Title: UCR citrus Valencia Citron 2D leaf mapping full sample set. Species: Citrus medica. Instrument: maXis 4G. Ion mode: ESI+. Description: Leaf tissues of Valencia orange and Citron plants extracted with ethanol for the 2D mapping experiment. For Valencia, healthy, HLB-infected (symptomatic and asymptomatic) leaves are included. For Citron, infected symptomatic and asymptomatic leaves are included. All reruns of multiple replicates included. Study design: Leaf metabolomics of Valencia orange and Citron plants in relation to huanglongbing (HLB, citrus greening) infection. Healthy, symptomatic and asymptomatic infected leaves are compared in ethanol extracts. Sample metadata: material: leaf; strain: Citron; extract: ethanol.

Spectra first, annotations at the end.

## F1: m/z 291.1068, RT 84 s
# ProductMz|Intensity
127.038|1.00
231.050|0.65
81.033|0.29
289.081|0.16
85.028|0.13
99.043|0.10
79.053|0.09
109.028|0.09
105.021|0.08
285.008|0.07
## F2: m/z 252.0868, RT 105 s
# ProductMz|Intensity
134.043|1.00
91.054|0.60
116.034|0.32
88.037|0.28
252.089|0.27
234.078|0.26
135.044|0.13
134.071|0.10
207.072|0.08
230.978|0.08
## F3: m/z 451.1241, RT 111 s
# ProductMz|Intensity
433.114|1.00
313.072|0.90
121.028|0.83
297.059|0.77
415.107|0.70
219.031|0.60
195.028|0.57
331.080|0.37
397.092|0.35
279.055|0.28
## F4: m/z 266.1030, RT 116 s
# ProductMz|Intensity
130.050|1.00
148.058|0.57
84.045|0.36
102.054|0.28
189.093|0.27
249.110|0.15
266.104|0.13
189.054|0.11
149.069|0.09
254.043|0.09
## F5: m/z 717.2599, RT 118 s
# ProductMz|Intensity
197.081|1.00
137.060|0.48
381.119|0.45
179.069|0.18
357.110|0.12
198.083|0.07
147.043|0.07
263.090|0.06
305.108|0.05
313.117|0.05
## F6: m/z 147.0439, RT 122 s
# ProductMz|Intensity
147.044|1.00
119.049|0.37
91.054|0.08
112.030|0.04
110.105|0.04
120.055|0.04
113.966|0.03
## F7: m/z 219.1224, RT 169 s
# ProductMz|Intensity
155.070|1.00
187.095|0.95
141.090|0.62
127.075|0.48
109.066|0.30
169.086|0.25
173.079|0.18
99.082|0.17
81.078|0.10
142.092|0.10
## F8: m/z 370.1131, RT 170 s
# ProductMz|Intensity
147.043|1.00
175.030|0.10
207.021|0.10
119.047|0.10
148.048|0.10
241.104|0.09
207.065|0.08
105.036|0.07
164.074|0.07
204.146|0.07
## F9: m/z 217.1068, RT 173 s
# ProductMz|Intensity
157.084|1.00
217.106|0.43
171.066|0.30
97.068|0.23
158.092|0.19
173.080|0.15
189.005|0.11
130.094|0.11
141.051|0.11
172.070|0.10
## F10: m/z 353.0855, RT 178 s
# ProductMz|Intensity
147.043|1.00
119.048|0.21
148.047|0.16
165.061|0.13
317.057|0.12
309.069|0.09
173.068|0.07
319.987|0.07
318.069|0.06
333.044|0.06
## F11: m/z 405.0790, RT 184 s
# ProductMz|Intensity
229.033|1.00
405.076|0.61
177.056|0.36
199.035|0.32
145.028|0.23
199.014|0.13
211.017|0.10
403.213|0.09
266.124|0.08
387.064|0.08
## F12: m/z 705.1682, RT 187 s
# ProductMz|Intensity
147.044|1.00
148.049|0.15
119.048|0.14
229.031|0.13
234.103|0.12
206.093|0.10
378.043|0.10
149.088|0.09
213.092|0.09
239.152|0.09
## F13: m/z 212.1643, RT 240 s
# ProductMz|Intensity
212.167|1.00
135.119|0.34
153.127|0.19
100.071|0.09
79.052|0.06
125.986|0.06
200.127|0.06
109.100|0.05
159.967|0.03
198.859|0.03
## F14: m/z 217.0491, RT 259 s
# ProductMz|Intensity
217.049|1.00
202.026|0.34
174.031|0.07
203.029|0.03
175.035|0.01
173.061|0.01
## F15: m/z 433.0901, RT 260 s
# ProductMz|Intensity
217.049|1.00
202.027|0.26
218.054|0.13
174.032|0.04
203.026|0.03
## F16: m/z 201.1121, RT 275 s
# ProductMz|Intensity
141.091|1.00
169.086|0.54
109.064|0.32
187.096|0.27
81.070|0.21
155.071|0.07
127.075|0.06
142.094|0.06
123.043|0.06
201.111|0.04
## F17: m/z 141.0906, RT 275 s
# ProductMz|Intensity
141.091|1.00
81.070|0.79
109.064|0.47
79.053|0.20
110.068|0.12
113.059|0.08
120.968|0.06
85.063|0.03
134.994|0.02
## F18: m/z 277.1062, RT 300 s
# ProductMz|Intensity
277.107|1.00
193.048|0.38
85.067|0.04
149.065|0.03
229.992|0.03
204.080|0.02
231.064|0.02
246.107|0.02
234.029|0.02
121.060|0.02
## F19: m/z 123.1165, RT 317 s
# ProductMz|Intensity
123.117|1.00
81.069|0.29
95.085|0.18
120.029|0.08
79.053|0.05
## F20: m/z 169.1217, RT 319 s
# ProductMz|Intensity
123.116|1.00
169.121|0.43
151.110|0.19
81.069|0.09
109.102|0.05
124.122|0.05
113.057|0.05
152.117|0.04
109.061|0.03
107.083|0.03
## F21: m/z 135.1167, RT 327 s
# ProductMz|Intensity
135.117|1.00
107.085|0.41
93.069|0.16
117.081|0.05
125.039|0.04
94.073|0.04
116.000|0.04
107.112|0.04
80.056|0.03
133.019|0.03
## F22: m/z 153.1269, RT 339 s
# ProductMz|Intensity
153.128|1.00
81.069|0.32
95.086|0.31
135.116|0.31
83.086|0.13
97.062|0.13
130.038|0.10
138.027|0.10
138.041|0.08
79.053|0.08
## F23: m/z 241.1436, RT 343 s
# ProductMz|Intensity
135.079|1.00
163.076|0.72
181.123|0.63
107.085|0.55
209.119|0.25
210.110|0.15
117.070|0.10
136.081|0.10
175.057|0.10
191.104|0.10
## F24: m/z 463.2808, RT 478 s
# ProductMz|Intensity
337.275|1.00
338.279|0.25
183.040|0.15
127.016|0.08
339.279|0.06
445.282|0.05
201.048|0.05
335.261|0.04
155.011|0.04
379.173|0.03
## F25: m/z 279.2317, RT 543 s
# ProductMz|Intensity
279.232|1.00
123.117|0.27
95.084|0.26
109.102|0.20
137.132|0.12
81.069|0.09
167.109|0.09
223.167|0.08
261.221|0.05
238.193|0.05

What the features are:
F1 (291.1068): Ion formula C12H19O8+; adduct and structure open. Class: Organooxygen compounds.
Structure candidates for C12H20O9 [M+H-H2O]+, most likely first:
CC(C)OC1OC(COC(=O)CC(=O)O)C(O)C(O)C1O (in silico) (18%)
none of these (82%)
F2 (252.0868): [M+H]+ of C12H13NO5. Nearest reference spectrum Phenylacetylaspartic acid, O=C(O)CC(NC(=O)Cc1ccccc1)C(=O)O; the fit is partial, so an isomer is as likely.
F3 (451.1241): C21H23O11+; most likely C21H22O11 as [M+H]+. No structure assigned. (p = 0.98).
Structure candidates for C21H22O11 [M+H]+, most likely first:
6C-glucosyl-2-hydroxynaringenin, O=C(CC(=O)c1c(O)cc(O)c(C2OC(CO)C(O)C(O)C2O)c1O)c1ccc(O)cc1 (41%)
O=C1CC(O)(c2ccc(O)cc2)Oc2c1c(O)cc(O)c2C1OC(CO)C(O)C(O)C1O (8%)
none of these (51%)
F4 (266.1030): C13H16NO5+; most likely C13H15NO5 as [M+H]+. No structure assigned. Class: Carboxylic acids and derivatives. (p = 0.97).
Structure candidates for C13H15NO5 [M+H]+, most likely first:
N-Phenylacetylglutamic acid, O=C(O)CCC(NC(=O)Cc1ccccc1)C(=O)O (23%)
none of these (77%)
F5 (717.2599): Ion formula C32H45O18+; adduct and structure open.
Structure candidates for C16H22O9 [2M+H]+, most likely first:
COc1ccc(CCC(=O)O)c(OC2OC(CO)C(O)C(O)C2O)c1 (30%)
COc1c(CCC(=O)O)cccc1OC1OC(CO)C(O)C(O)C1O (5%)
none of these (65%)
F6 (147.0439): Ion formula C9H7O2+; adduct and structure open.
F7 (219.1224): C10H19O5+; most likely C10H18O5 as [M+H]+. No structure assigned.
F8 (370.1131): C16H20NO9+; most likely C16H16O9 as [M+NH4]+. No structure assigned. Another ion of the same compound would help confirm this.
F9 (217.1068): Ion formula C10H17O5+; adduct and structure open. Another ion of the same compound would help confirm this. (p = 0.95)
F10 (353.0855): C16H17O9+; most likely C16H16O9 as [M+H]+. No structure assigned. Another ion of the same compound would help confirm this. (p = 0.90)
F11 (405.0790): C17H18NaO10+; most likely C17H18O10 as [M+Na]+. No structure assigned.
Structure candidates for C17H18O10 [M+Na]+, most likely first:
COC(=O)C(O)C1OC(=O)C(O)C1OC(=O)C=Cc1ccc(O)c(OC)c1 (21%)
COC(=O)C(CC(=O)O)C(OC(=O)C=Cc1ccc(O)c(OC)c1)C(=O)O (in silico) (9%)
COC(=O)C(OC(=O)C=Cc1ccc(O)c(OC)c1)C(CC(=O)O)C(=O)O (in silico) (3%)
none of these (67%)
F12 (705.1682): Level 4: C27H30F2N4O16 | [M+H]+.
F13 (212.1643): Unknown.
F14 (217.0491): Ion formula C12H9O4+; adduct and structure open. Class: Coumarins and derivatives. (p = 1.00)
F15 (433.0901): Ion formula C24H17O8+; adduct and structure open. (p = 1.00)
F16 (201.1121): C10H17O4+; most likely C10H16O4 as [M+H]+. No structure assigned.
Structure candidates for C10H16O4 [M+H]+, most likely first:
dimethyl cyclohexanedicarboxylate, COC(=O)C1CCC(C(=O)OC)CC1 (21%)
dimethyl cyclohexane-1,1-dicarboxylate, COC(=O)C1(C(=O)OC)CCCCC1 (8%)
dimethyl (1R,2R)-cyclohexane-1,2-dicarboxylate, COC(=O)C1CCCCC1C(=O)OC (4%)
dimethyl 3-methylcyclopentane-1,1-dicarboxylate, COC(=O)C1(C(=O)OC)CCC(C)C1 (4%)
none of these (63%)
F17 (141.0906): Ion formula C8H13O2+; adduct and structure open. (p = 1.00)
F18 (277.1062): C15H17O5+; most likely C15H16O5 as [M+H]+. No structure assigned. (p = 0.92).
Structure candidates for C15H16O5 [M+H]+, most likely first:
7-[(3,3-dimethyloxiran-2-yl)methoxy]-6-methoxychromen-2-one, COc1cc2ccc(=O)oc2cc1OCC1OC1(C)C (14%)
COc1ccc2ccc(=O)oc2c1OCC1OC1(C)C (5%)
COc1cc2oc(=O)ccc2cc1OCC1OC1(C)C (in silico) (3%)
none of these (78%)
F19 (123.1165): Ion formula C9H15+; adduct and structure open.
F20 (169.1217): C10H17O2+; most likely C10H16O2 as [M+H]+. No structure assigned.
Structure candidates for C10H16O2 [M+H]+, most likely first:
Geranic acid, CC(C)=CCCC(C)=CC(=O)O (38%)
CC1COC(=O)C2C(C)CCC12 (11%)
Chrysanthemic acid, CC(C)=CC1C(C(=O)O)C1(C)C (8%)
2-tert-butyl-4-methyl-2,3-dihydropyran-6-one, CC1=CC(=O)OC(C(C)(C)C)C1 (4%)
6,6-dimethyl-3-propan-2-ylideneoxan-2-one, CC(C)=C1CCC(C)(C)OC1=O (3%)
none of these (36%)
F21 (135.1167): Ion formula C10H15+; adduct and structure open.
F22 (153.1269): Ion formula C10H17O+; adduct and structure open.
Structure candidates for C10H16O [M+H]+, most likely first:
Perillyl alcohol, C=C(C)C1CC=C(CO)CC1 (12%)
dihydrocarvone, C=C(C)C1CCC(C)C(=O)C1 (11%)
Pinanone, CC1C(=O)CC2CC1C2(C)C (7%)
none of these (70%)
F23 (241.1436): C13H21O4+; most likely C13H20O4 as [M+H]+. No structure assigned.
F24 (463.2808): C23H44O7P+; most likely C23H43O7P as [M+H]+. No structure assigned. Class: Glycerophospholipids.
Structure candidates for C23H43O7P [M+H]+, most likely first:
CCCCCC=CCC=CCCCCCCCC(=O)OCC(O)COP(=O)(O)OCC (50%)
CCCCCC=CCC=CCCCCCCCC(=O)OCC(O)COP(=O)(OC)OC (in silico) (4%)
CCCCCC=CCC=CCCCCCCCC(=O)OC(CO)COP(=O)(O)OCC (in silico) (3%)
none of these (43%)
F25 (279.2317): Ion formula C18H31O2+; adduct and structure open. (p = 1.00)
